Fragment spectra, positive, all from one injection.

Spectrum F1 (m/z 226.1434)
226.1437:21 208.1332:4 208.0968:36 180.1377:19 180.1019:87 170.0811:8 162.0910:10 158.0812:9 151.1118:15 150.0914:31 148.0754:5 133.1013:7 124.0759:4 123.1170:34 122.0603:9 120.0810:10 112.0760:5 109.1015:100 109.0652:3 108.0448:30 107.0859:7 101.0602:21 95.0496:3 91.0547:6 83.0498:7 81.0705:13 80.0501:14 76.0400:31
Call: C12H20NO3+; most likely C12H19NO3 as [M+H]+. No structure assigned. Retention 3.7 min.
Peak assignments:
76.0400 = C2H6NO2+
80.0501 = C5H6N+
81.0705 = C6H9+
83.0498 = C5H7O+
91.0547 = C7H7+
101.0602 = C5H9O2+
107.0859 = C8H11+
108.0448 = C6H6NO+
109.1015 = C8H13+
112.0760 = C6H10NO+
120.0810 = C8H10N+
122.0603 = C7H8NO+
123.1170 = C9H15+
124.0759 = C7H10NO+
133.1013 = C10H13+
148.0754 = C9H10NO+
150.0914 = C9H12NO+
151.1118 = C10H15O+
158.0812 = C7H12NO3+
162.0910 = C10H12NO+
170.0811 = C8H12NO3+
180.1019 = C10H14NO2+
226.1437 = C12H20NO3+ precursor

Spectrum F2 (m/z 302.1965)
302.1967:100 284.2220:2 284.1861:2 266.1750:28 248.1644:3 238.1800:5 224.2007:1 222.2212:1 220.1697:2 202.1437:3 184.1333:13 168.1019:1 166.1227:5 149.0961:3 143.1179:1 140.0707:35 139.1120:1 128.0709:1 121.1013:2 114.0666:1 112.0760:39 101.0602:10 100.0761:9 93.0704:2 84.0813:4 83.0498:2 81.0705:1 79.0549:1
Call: C15H28NO5+; most likely C15H27NO5 as [M+H]+. No structure assigned. Retention 3.7 min.
Peak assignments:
83.0498 = C5H7O+
84.0813 = C5H10N+
93.0704 = C7H9+
100.0761 = C5H10NO+
101.0602 = C5H9O2+
112.0760 = C6H10NO+
121.1013 = C9H13+
140.0707 = C7H10NO2+
149.0961 = C10H13O+
166.1227 = C10H16NO+
184.1333 = C10H18NO2+
202.1437 = C10H20NO3+
220.1697 = C14H22NO+
238.1800 = C14H24NO2+
248.1644 = C15H22NO2+
266.1750 = C15H24NO3+
284.1861 = C15H26NO4+
302.1967 = C15H28NO5+ precursor

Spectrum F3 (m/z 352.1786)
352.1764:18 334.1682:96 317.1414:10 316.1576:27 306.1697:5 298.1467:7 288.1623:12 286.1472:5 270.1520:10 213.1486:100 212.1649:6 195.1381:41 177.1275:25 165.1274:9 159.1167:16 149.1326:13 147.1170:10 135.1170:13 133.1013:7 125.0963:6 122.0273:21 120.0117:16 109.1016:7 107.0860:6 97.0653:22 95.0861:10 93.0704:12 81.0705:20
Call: C15H30NO6S+; most likely C15H29NO6S as [M+H]+. No structure assigned. Class: Carboxylic acids and derivatives. Retention 3.7 min.
Peak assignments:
81.0705 = C6H9+
93.0704 = C7H9+
95.0861 = C7H11+
97.0653 = C6H9O+
107.0860 = C8H11+
109.1016 = C8H13+
120.0117 = C3H6NO2S+
122.0273 = C3H8NO2S+
125.0963 = C8H13O+
133.1013 = C10H13+
135.1170 = C10H15+
147.1170 = C11H15+
149.1326 = C11H17+
159.1167 = C12H15+
165.1274 = C11H17O+
177.1275 = C12H17O+
195.1381 = C12H19O2+
212.1649 = C12H22NO2+
213.1486 = C12H21O3+
270.1520 = C14H24NO2S+
286.1472 = C14H24NO3S+
288.1623 = C14H26NO3S+
298.1467 = C15H24NO3S+
316.1576 = C15H26NO4S+
317.1414 = C15H25O5S+
334.1682 = C15H28NO5S+
352.1764 = C15H30NO6S+ precursor

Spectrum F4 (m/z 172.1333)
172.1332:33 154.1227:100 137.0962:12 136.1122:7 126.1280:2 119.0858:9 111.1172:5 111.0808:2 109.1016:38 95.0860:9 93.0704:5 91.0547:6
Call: C9H17NO2, seen as [M+H]+. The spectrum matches gabapentin, NCC1(CC(=O)O)CCCCC1 (MSI level 2). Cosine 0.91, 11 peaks. Retention 3.7 min.
Peak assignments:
91.0547 = C7H7+
93.0704 = C7H9+
95.0860 = C7H11+
109.1016 = C8H13+
119.0858 = C9H11+
126.1280 = C8H16N+
136.1122 = C9H14N+
137.0962 = C9H13O+
154.1227 = C9H16NO+
172.1332 = C9H18NO2+ precursor

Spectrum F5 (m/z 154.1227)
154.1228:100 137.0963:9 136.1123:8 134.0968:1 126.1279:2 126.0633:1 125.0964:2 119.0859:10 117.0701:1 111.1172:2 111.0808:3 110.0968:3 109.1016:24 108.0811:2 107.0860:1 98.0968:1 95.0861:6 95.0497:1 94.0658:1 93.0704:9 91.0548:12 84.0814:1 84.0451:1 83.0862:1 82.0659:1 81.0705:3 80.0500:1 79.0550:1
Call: The ion is C9H16NO+. Possibly an in-source product of F4. Retention 3.7 min.
Peak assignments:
79.0550 = C6H7+
80.0500 = C5H6N+
81.0705 = C6H9+
83.0862 = C6H11+
84.0814 = C5H10N+
91.0548 = C7H7+
93.0704 = C7H9+
94.0658 = C6H8N+
95.0497 = C6H7O+
95.0861 = C7H11+
107.0860 = C8H11+
108.0811 = C7H10N+
109.1016 = C8H13+
110.0968 = C7H12N+
111.0808 = C7H11O+
111.1172 = C8H15+
119.0859 = C9H11+
125.0964 = C8H13O+
126.1279 = C8H16N+
136.1123 = C9H14N+
137.0963 = C9H13O+
154.1228 = C9H16NO+ precursor

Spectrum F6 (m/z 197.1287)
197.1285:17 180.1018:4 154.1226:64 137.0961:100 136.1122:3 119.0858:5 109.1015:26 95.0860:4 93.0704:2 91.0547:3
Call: The ion is C10H17N2O2+. Retention 3.7 min.
Peak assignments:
109.1015 = C8H13+
119.0858 = C9H11+
137.0961 = C9H13O+
154.1226 = C9H16NO+
197.1285 = C10H17N2O2+ precursor

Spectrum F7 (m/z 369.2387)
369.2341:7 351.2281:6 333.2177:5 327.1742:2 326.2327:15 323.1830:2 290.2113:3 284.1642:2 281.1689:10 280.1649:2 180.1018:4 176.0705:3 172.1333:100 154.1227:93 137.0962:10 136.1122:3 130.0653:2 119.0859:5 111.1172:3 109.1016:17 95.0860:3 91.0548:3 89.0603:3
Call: Tentative composition C19H33N2O5+. Retention 3.7 min.
Peak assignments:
109.1016 = C8H13+
119.0859 = C9H11+
137.0962 = C9H13O+
154.1227 = C9H16NO+
172.1333 = C9H18NO2+
180.1018 = C10H14NO2+
326.2327 = C18H32NO4+
333.2177 = C19H29N2O3+
351.2281 = C19H31N2O4+

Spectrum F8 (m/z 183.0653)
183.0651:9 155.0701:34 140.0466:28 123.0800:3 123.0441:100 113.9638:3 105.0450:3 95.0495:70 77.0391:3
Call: C9H10O4, seen as [M+H]+. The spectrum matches Syringaldehyde, O(C)c1cc(C=O)cc(OC)c1O (MSI level 2). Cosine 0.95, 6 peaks. Retention 3.7 min.
Peak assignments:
77.0391 = C6H5+ phenyl
95.0495 = C6H7O+
123.0441 = C7H7O2+
140.0466 = C7H8O3+•
155.0701 = C8H11O3+
183.0651 = C9H11O4+ precursor

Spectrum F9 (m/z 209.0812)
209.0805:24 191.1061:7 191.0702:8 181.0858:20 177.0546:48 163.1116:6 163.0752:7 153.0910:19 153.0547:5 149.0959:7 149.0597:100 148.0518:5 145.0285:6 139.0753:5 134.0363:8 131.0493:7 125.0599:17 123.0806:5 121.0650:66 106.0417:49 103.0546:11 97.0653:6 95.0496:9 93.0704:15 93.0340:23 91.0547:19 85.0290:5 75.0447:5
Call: The ion is C11H13O4+. Retention 3.7 min.
Peak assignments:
75.0447 = C3H7O2+
85.0290 = C4H5O2+
91.0547 = C7H7+
93.0340 = C6H5O+
93.0704 = C7H9+
95.0496 = C6H7O+
97.0653 = C6H9O+
103.0546 = C8H7+
106.0417 = C7H6O+•
121.0650 = C8H9O+
123.0806 = C8H11O+
125.0599 = C7H9O2+
131.0493 = C9H7O+
139.0753 = C8H11O2+
145.0285 = C9H5O2+
149.0597 = C9H9O2+
153.0547 = C8H9O3+
153.0910 = C9H13O2+
163.0752 = C10H11O2+
177.0546 = C10H9O3+
181.0858 = C10H13O3+
191.0702 = C11H11O3+
209.0805 = C11H13O4+ precursor

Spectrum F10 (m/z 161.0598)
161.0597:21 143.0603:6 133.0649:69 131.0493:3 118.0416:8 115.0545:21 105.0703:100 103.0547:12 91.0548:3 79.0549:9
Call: The ion is C10H9O2+. Retention 3.7 min.
Peak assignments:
79.0549 = C6H7+
103.0547 = C8H7+
105.0703 = C8H9+
115.0545 = C9H7+
133.0649 = C9H9O+
161.0597 = C10H9O2+ precursor

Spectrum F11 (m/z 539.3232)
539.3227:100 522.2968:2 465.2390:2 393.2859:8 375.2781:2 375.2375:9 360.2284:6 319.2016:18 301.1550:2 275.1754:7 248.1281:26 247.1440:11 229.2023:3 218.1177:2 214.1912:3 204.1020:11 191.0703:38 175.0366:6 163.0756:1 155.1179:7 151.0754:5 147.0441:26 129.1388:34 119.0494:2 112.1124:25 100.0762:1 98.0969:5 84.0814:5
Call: C30H43N4O5+; most likely C30H42N4O5 as [M+H]+. No structure assigned. Retention 3.7 min.
Peak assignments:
84.0814 = C5H10N+
98.0969 = C6H12N+
112.1124 = C7H14N+
119.0494 = C8H7O+
129.1388 = C7H17N2+
147.0441 = C9H7O2+
151.0754 = C9H11O2+
155.1179 = C8H15N2O+
191.0703 = C11H11O3+
204.1020 = C12H14NO2+
214.1912 = C11H24N3O+
229.2023 = C11H25N4O+
247.1440 = C14H19N2O2+
248.1281 = C14H18NO3+
275.1754 = C16H23N2O2+
301.1550 = C17H21N2O3+
319.2016 = C18H27N2O3+
360.2284 = C20H30N3O3+
393.2859 = C21H37N4O3+
465.2390 = C27H33N2O5+
522.2968 = C30H40N3O5+
539.3227 = C30H43N4O5+ precursor
Structure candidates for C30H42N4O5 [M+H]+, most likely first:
13% COc1ccc(C=CC(=O)N2CCCCNCCCNC(c3ccc(O)cc3)CC(=O)NCCC2)cc1OC (in silico)
87% not listed

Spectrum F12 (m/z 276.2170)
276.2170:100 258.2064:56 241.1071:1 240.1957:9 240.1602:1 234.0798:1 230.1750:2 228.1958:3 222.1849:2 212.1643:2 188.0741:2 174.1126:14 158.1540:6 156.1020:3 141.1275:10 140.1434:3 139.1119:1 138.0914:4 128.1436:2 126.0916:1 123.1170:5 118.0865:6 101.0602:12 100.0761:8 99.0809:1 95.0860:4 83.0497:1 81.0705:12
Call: C14H30NO4+; most likely C14H29NO4 as [M+H]+. No structure assigned. Retention 3.7 min.
Peak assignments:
81.0705 = C6H9+
95.0860 = C7H11+
100.0761 = C5H10NO+
101.0602 = C5H9O2+
118.0865 = C5H12NO2+
123.1170 = C9H15+
138.0914 = C8H12NO+
140.1434 = C9H18N+
141.1275 = C9H17O+
158.1540 = C9H20NO+
174.1126 = C8H16NO3+
222.1849 = C14H24NO+
228.1958 = C13H26NO2+
240.1957 = C14H26NO2+
258.2064 = C14H28NO3+
276.2170 = C14H30NO4+ precursor

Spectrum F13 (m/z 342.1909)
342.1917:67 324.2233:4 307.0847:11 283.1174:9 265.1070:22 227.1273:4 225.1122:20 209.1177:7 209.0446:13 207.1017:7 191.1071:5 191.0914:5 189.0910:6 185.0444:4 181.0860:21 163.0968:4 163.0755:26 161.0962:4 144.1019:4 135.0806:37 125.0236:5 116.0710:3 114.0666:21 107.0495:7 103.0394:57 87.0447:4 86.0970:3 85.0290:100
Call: Level 3: CAR 10:3;O2 | C17H27NO6 | [M+H]+. Retention 3.7 min.
Peak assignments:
85.0290 = C4H5O2+
87.0447 = C4H7O2+
103.0394 = C4H7O3+
107.0495 = C7H7O+
125.0236 = C6H5O3+
135.0806 = C9H11O+
163.0755 = C10H11O2+
181.0860 = C10H13O3+
191.0914 = C8H15O5+
191.1071 = C12H15O2+
207.1017 = C12H15O3+
209.1177 = C12H17O3+
225.1122 = C12H17O4+
227.1273 = C12H19O4+
265.1070 = C14H17O5+
283.1174 = C14H19O6+
342.1917 = C17H28NO6+ precursor

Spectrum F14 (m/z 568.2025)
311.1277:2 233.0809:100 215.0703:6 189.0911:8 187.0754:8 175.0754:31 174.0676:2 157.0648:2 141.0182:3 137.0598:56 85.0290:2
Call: C26H34NO13+; most likely C26H30O13 as [M+NH4]+. No structure assigned. Retention 3.7 min.
Peak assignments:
137.0598 = C8H9O2+
175.0754 = C11H11O2+
187.0754 = C12H11O2+
189.0911 = C12H13O2+
215.0703 = C13H11O3+
233.0809 = C13H13O4+

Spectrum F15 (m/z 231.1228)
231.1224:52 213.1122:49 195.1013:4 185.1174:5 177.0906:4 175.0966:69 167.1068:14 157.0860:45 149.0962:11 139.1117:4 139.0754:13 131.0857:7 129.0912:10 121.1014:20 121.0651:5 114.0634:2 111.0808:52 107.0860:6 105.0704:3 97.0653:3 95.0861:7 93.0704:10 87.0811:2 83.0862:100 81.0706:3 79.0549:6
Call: The ion is C11H19O5+. Retention 3.8 min.
Peak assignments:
79.0549 = C6H7+
83.0862 = C6H11+
93.0704 = C7H9+
95.0861 = C7H11+
107.0860 = C8H11+
111.0808 = C7H11O+
121.0651 = C8H9O+
121.1014 = C9H13+
129.0912 = C7H13O2+
131.0857 = C10H11+
139.0754 = C8H11O2+
139.1117 = C9H15O+
149.0962 = C10H13O+
157.0860 = C8H13O3+
167.1068 = C10H15O2+
175.0966 = C8H15O4+
185.1174 = C10H17O3+
213.1122 = C11H17O4+
231.1224 = C11H19O5+ precursor

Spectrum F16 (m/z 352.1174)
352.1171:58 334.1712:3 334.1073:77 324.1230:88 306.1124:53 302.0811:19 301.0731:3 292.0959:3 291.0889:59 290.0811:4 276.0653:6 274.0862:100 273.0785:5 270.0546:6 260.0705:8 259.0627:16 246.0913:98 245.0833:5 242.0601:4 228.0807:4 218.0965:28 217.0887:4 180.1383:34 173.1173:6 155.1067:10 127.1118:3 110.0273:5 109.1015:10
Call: C20H18NO5+; most likely C20H17NO5 as [M+H]+. No structure assigned. Retention 3.8 min.
Peak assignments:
218.0965 = C16H12N+
228.0807 = C17H10N+
246.0913 = C17H12NO+
259.0627 = C17H9NO2+•
260.0705 = C17H10NO2+
274.0862 = C18H12NO2+
276.0653 = C17H10NO3+
291.0889 = C18H13NO3+•
302.0811 = C19H12NO3+
306.1124 = C19H16NO3+
324.1230 = C19H18NO4+
334.1073 = C20H16NO4+
352.1171 = C20H18NO5+ precursor

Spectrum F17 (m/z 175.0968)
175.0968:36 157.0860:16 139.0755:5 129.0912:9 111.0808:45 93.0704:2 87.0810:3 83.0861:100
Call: [M+H]+ of Suberic acid (C8H14O4); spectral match. O=C(O)CCCCCCC(=O)O Lipid shorthand: FA 8:1;O2. Retention 3.8 min.
Peak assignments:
83.0861 = C6H11+
87.0810 = C5H11O+
93.0704 = C7H9+
111.0808 = C7H11O+
129.0912 = C7H13O2+
139.0755 = C8H11O2+
157.0860 = C8H13O3+
175.0968 = C8H15O4+ precursor

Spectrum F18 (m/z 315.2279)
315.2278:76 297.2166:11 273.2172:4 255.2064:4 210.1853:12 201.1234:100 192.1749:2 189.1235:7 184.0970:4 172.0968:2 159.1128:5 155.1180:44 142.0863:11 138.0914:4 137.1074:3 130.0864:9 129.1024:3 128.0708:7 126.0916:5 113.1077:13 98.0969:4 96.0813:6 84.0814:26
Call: C16H31N2O4+; most likely C16H30N2O4 as [M+H]+. No structure assigned. Class: Carboxylic acids and derivatives. Retention 3.8 min.
Peak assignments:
84.0814 = C5H10N+
96.0813 = C6H10N+
98.0969 = C6H12N+
113.1077 = C6H13N2+
126.0916 = C7H12NO+
128.0708 = C6H10NO2+
130.0864 = C6H12NO2+
142.0863 = C7H12NO2+
155.1180 = C8H15N2O+
159.1128 = C7H15N2O2+
184.0970 = C9H14NO3+
189.1235 = C8H17N2O3+
201.1234 = C9H17N2O3+
210.1853 = C13H24NO+
255.2064 = C14H27N2O2+
273.2172 = C14H29N2O3+
315.2278 = C16H31N2O4+ precursor
Structure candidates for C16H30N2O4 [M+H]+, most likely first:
15% CCCCCC(=O)CCNCCCCC(NC(C)=O)C(=O)O (in silico)
85% not listed

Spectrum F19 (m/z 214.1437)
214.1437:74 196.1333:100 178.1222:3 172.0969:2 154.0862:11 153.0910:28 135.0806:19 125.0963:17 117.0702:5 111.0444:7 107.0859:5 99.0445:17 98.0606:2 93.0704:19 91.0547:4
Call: The ion is C11H20NO3+. Retention 3.8 min.
Peak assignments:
91.0547 = C7H7+
93.0704 = C7H9+
99.0445 = C5H7O2+
107.0859 = C8H11+
111.0444 = C6H7O2+
117.0702 = C9H9+
125.0963 = C8H13O+
135.0806 = C9H11O+
153.0910 = C9H13O2+
154.0862 = C8H12NO2+
196.1333 = C11H18NO2+
214.1437 = C11H20NO3+ precursor

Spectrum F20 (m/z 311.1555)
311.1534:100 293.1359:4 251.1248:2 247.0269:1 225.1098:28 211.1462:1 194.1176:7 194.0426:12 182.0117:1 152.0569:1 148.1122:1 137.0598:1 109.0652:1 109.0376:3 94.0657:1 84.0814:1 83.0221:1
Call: No confident match or formula. Retention 3.9 min.

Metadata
Sample origin: Mus musculus
Instrument: Q Exactive
Study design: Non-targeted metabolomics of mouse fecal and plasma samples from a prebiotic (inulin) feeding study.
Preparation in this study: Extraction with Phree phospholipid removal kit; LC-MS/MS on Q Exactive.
This injection: extract: Phree phospholipid removal kit; treatment: inulin prebiotic
Data set: Plasma and Fecal Samples
